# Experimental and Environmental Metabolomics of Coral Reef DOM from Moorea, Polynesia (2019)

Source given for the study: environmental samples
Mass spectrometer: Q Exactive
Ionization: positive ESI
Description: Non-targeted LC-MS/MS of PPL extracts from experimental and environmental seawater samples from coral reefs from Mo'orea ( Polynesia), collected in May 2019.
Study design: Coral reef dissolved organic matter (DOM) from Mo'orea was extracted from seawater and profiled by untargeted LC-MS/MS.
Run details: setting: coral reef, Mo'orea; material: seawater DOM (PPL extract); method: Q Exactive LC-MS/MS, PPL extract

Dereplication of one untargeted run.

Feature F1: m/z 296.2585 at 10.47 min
81.070 / 100 = C6H9+, 95.086 / 100 = C7H11+, 279.232 / 98 = C18H31O2+ (NH3 lost), 121.101 / 64, 109.101 / 63 = C8H13+, 261.222 / 56 = C18H29O+ (H2O + NH3 lost), 135.117 / 56 = C10H15+, 278.213 / 54, 107.086 / 45 = C8H11+, 93.070 / 43 = C7H9+, 153.128 / 41 = C10H17O+, 83.086 / 38 = C6H11+, 233.227 / 38 = C17H29+ (CH5NO2 lost), 243.211 / 35 = C18H27+ (2 H2O + NH3 lost), 123.117 / 33 = C9H15+, 149.132 / 28 = C11H17+, 79.055 / 26 = C6H7+, 97.101 / 24 = C7H13+
Ion formula C18H34NO2+; adduct and structure open. (p = 0.99)

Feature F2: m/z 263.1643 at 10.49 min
109.101 / 100 = C8H13+, 137.096 / 68 = C9H13O+, 119.086 / 41 = C9H11+, 95.086 / 31 = C7H11+, 91.054 / 24 = C7H7+, 93.070 / 19 = C7H9+, 263.165 / 18 = C16H23O3+ precursor, 231.138 / 16 = C15H19O2+ (CH4O lost), 213.128 / 15 = C15H17O+ (CH6O2 lost), 81.070 / 15 = C6H9+, 189.128 / 14 = C13H17O+ (C3H6O2 lost), 203.107 / 12 = C13H15O2+ (C3H8O lost), 173.096 / 9 = C12H13O+ (C4H10O2 lost), 95.049 / 8 = C6H7O+, 203.143 / 8 = C14H19O+ (C2H4O2 lost), 161.096 / 7 = C11H13O+, 107.086 / 7 = C8H11+, 109.065 / 6 = C7H9O+
Ion formula C16H23O3+; adduct and structure open. (p = 1.00)

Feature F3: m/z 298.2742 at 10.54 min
81.070 / 100 = C6H9+, 141.127 / 93 = C9H17O+, 97.101 / 81 = C7H13+, 83.086 / 77 = C6H11+, 263.237 / 72 = C18H31O+ (H2O + NH3 lost), 95.086 / 68 = C7H11+, 298.278 / 68 = C18H36NO2+ precursor, 245.227 / 66 = C18H29+ (2 H2O + NH3 lost), 123.117 / 64 = C9H15+, 109.101 / 56 = C8H13+, 111.117 / 42 = C8H15+, 107.086 / 38 = C8H11+, 133.101 / 33, 281.247 / 29 = C18H33O2+ (NH3 lost), 161.133 / 27 = C12H17+, 253.253 / 26 = C17H33O+ (CH3NO lost), 147.117 / 24 = C11H15+, 121.101 / 23
Ion formula C18H36NO2+; adduct and structure open. (p = 1.00)
